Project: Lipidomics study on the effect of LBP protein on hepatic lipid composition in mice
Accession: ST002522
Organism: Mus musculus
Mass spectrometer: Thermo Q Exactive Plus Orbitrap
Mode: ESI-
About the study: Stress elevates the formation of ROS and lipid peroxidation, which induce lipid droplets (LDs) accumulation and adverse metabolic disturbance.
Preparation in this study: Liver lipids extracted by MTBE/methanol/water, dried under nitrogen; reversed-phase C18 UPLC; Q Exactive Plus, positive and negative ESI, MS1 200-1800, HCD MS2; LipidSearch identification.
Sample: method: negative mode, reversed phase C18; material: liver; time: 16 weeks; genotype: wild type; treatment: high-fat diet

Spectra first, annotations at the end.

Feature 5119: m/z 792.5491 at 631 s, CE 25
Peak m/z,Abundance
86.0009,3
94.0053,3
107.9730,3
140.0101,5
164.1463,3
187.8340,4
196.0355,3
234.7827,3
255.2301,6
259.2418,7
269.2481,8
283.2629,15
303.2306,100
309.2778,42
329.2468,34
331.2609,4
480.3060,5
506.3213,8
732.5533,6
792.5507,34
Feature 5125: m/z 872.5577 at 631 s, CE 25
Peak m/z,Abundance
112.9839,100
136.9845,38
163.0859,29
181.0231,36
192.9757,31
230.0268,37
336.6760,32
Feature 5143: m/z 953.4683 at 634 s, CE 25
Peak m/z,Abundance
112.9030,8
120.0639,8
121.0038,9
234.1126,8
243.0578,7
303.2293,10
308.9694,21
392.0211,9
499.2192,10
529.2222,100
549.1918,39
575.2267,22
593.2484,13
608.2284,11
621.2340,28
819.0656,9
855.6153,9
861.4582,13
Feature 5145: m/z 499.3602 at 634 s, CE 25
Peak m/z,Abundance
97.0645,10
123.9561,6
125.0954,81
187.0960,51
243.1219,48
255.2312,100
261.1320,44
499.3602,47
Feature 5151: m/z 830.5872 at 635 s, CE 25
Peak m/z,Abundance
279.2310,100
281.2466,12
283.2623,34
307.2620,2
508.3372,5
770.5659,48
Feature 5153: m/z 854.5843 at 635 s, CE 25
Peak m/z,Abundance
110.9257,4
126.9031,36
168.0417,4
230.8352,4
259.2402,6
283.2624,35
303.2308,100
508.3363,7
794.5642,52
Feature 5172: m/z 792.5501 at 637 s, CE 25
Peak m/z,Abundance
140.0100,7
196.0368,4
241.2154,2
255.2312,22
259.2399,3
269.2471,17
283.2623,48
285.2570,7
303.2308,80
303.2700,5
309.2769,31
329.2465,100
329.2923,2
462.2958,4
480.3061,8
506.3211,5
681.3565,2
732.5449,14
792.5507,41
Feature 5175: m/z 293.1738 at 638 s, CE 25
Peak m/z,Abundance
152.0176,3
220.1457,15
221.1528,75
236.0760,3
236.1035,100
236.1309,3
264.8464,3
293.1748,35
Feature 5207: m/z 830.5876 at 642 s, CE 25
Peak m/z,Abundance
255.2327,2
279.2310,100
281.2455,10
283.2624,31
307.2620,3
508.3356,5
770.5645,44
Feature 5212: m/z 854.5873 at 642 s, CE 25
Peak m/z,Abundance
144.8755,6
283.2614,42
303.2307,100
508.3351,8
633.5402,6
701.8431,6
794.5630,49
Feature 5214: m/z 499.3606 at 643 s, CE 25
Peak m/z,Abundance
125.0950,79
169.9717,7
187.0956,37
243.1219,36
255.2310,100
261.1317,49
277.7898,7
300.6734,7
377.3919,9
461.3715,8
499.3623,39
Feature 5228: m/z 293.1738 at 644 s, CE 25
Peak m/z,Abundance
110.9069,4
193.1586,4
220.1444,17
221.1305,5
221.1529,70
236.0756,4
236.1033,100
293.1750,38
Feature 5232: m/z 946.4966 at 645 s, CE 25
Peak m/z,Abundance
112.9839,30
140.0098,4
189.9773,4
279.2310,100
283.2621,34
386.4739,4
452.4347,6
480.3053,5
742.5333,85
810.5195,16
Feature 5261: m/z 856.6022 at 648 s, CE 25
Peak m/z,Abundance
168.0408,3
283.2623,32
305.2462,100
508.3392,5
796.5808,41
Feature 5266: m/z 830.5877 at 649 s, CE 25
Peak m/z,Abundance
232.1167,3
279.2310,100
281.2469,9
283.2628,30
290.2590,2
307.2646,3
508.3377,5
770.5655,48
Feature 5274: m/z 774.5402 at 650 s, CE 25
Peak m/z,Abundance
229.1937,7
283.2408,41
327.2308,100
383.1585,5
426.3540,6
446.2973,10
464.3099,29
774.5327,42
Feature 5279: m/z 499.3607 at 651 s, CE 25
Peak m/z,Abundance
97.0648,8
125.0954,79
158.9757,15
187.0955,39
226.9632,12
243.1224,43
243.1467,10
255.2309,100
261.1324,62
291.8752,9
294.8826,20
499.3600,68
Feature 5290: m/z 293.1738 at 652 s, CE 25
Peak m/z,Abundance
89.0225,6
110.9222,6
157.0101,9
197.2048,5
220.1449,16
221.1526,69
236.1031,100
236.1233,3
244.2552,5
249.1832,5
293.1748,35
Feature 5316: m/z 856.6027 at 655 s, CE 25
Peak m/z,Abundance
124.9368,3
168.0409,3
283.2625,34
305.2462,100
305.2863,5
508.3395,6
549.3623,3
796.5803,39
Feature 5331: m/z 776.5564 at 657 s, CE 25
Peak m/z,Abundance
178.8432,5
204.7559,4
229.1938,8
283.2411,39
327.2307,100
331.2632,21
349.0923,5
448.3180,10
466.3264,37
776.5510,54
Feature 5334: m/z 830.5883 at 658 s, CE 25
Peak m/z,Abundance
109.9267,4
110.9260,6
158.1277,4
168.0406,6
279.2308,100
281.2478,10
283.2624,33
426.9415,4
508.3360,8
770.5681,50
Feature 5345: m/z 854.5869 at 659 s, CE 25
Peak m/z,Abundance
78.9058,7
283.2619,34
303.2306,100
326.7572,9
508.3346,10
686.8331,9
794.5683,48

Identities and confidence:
5119 (792.5491): Level 3: PE 40:5 | C45H80NO8P | [M-H]-. Sum composition; the individual chains are not resolved.
Peak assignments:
  140.0101 = C2H7NO4P-
  255.2301 = C16H31O2-
  259.2418 = C19H31-
  283.2629 = C18H35O2-
  303.2306 = C20H31O2-
  309.2778 = C20H37O2-
  329.2468 = C22H33O2-
  331.2609 = C22H35O2-
  480.3060 = C23H47NO7P-
  506.3213 = C25H49NO7P-
  792.5507 = C45H79NO8P- precursor
5125 (872.5577): No annotation.
5143 (953.4683): Unassigned.
5145 (499.3602): Composition C28H51O7-; not identified further. Likely class: Glycerolipids.
Peak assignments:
  97.0645 = C6H9O-
  125.0954 = C8H13O-
  187.0960 = C9H15O4-
  243.1219 = C12H19O5-
  255.2312 = C16H31O2-
  261.1320 = C12H21O6-
  499.3602 = C28H51O7- precursor
5151 (830.5872): [M+HCOO]- of PC 36:2, C44H84NO8P (rule-based lipid annotation).
Peak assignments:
  279.2310 = C18H31O2-
  281.2466 = C18H33O2-
  283.2623 = C18H35O2-
  508.3372 = C25H51NO7P-
  770.5659 = C43H81NO8P- loss of C2H4O2
5153 (854.5843): PC 18:0_20:4, C46H84NO8P, [M+HCOO]-; phosphatidylcholine by its class-specific fragments. Chain lengths come from the fragments; sn-positions and double-bond positions are open.
Peak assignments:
  259.2402 = C19H31-
  283.2624 = C18H35O2-
  303.2308 = C20H31O2-
  508.3363 = C25H51NO7P-
  794.5642 = C45H81NO8P- loss of C2H4O2
5172 (792.5501): [M-H]- of PE 40:5, C45H80NO8P (rule-based lipid annotation). Sum composition; the individual chains are not resolved.
Peak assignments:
  140.0100 = C2H7NO4P-
  196.0368 = C5H11NO5P-
  255.2312 = C16H31O2-
  269.2471 = C17H33O2-
  283.2623 = C18H35O2-
  285.2570 = C21H33-
  303.2308 = C20H31O2-
  309.2769 = C20H37O2-
  329.2465 = C22H33O2-
  480.3061 = C23H47NO7P-
  506.3211 = C25H49NO7P-
  792.5507 = C45H79NO8P- precursor
5175 (293.1738): Likely formula C17H26O4 ([M-H]-, ion C17H25O4-).
Peak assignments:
  220.1457 = C14H20O2-•
  221.1528 = C14H21O2- loss of C3H4O2
  236.1035 = C13H16O4-•
  293.1748 = C17H25O4- precursor
Ranked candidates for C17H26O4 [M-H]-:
  CC(C)(C)C1=CC(O)(CCC(=O)O)C=C(C(C)(C)C)C1=O 37%
  CCOC(=O)C1=CC(O)(C(C)(C)C)C(=O)C(C(C)(C)C)=C1 4%
  (3,5-ditert-butyl-4-hydroxyphenyl) 3-hydroxypropanoate, CC(C)(C)c1cc(OC(=O)CCO)cc(C(C)(C)C)c1O 4%
  something else 55%
5207 (830.5876): [M+HCOO]- of PC 18:0_18:2, C44H84NO8P (rule-based lipid annotation). Chain lengths come from the fragments; sn-positions and double-bond positions are open.
Peak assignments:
  279.2310 = C18H31O2-
  281.2455 = C18H33O2-
  283.2624 = C18H35O2-
  508.3356 = C25H51NO7P-
  770.5645 = C43H81NO8P- loss of C2H4O2
5212 (854.5873): PC 18:0_20:4, C46H84NO8P, [M+HCOO]-; phosphatidylcholine by its class-specific fragments.
Peak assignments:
  283.2614 = C18H35O2-
  303.2307 = C20H31O2-
  633.5402 = C40H73O5-
  794.5630 = C45H81NO8P- loss of C2H4O2
5214 (499.3606): Composition C28H51O7-; not identified further. Likely class: Glycerolipids. Confidence 1.00.
Peak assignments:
  187.0956 = C9H15O4-
  243.1219 = C12H19O5-
  255.2310 = C16H31O2-
  261.1317 = C12H21O6-
  499.3623 = C28H51O7- precursor
5228 (293.1738): Likely formula C17H26O4 ([M-H]-, ion C17H25O4-). Confidence 0.98.
Peak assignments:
  220.1444 = C14H20O2-•
  221.1529 = C14H21O2- loss of C3H4O2
  236.1033 = C13H16O4-•
  293.1750 = C17H25O4- precursor
Ranked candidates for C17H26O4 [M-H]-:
  CC(C)(C)C1=CC(O)(CCC(=O)O)C=C(C(C)(C)C)C1=O 37%
  CCOC(=O)C1=CC(O)(C(C)(C)C)C(=O)C(C(C)(C)C)=C1 4%
  (3,5-ditert-butyl-4-hydroxyphenyl) 3-hydroxypropanoate, CC(C)(C)c1cc(OC(=O)CCO)cc(C(C)(C)C)c1O 4%
  something else 55%
5232 (946.4966): Unassigned.
5261 (856.6022): [M+HCOO]- of PC 18:0_20:3, C46H86NO8P (rule-based lipid annotation). Chain lengths come from the fragments; sn-positions and double-bond positions are open.
Peak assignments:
  283.2623 = C18H35O2-
  305.2462 = C20H33O2-
  796.5808 = C45H83NO8P- loss of C2H4O2
5266 (830.5877): PC 18:0_18:2, C44H84NO8P, [M+HCOO]-; phosphatidylcholine by its class-specific fragments.
Peak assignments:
  279.2310 = C18H31O2-
  281.2469 = C18H33O2-
  283.2628 = C18H35O2-
  508.3377 = C25H51NO7P-
  770.5655 = C43H81NO8P- loss of C2H4O2
5274 (774.5402): Composition C45H77NO7P-; not identified further. Likely class: Glycerophospholipids. Confidence 1.00.
Peak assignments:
  229.1937 = C17H25-
  283.2408 = C21H31-
  327.2308 = C22H31O2-
  464.3099 = C23H47NO6P-
  774.5327 = C45H77NO7P- precursor
5279 (499.3607): Composition C28H51O7-; not identified further. Likely class: Glycerolipids. Confidence 1.00.
Peak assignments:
  97.0648 = C6H9O-
  125.0954 = C8H13O-
  187.0955 = C9H15O4-
  243.1224 = C12H19O5-
  255.2309 = C16H31O2-
  261.1324 = C12H21O6-
  499.3600 = C28H51O7- precursor
5290 (293.1738): Likely formula C17H26O4 ([M-H]-, ion C17H25O4-).
Peak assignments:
  220.1449 = C14H20O2-•
  221.1526 = C14H21O2- loss of C3H4O2
  236.1031 = C13H16O4-•
  249.1832 = C16H25O2- loss of CO2
  293.1748 = C17H25O4- precursor
Ranked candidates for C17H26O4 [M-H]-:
  CC(C)(C)C1=CC(O)(CCC(=O)O)C=C(C(C)(C)C)C1=O 36%
  CCOC(=O)C1=CC(O)(C(C)(C)C)C(=O)C(C(C)(C)C)=C1 4%
  (3,5-ditert-butyl-4-hydroxyphenyl) 3-hydroxypropanoate, CC(C)(C)c1cc(OC(=O)CCO)cc(C(C)(C)C)c1O 4%
  something else 56%
5316 (856.6027): PC 18:0_20:3, C46H86NO8P, [M+HCOO]-; phosphatidylcholine by its class-specific fragments.
Peak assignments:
  283.2625 = C18H35O2-
  305.2462 = C20H33O2-
  796.5803 = C45H83NO8P- loss of C2H4O2
5331 (776.5564): Level 3: C45H80NO7P | [M-H]- | PE O-40:6 or isomer. Only the total of carbons and double bonds is known. Compound class: ether phosphatidylethanolamine.
Peak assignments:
  229.1938 = C17H25-
  283.2411 = C21H31-
  327.2307 = C22H31O2-
  466.3264 = C23H49NO6P-
  776.5510 = C45H79NO7P- precursor
5334 (830.5883): [M+HCOO]- of PC 18:0_18:2, C44H84NO8P (rule-based lipid annotation). Chain lengths come from the fragments; sn-positions and double-bond positions are open.
Peak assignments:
  279.2308 = C18H31O2-
  283.2624 = C18H35O2-
  508.3360 = C25H51NO7P-
5345 (854.5869): phosphatidylcholine; PC 18:0_20:4; C46H84NO8P; [M+HCOO]-.
Peak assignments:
  283.2619 = C18H35O2-
  303.2306 = C20H31O2-
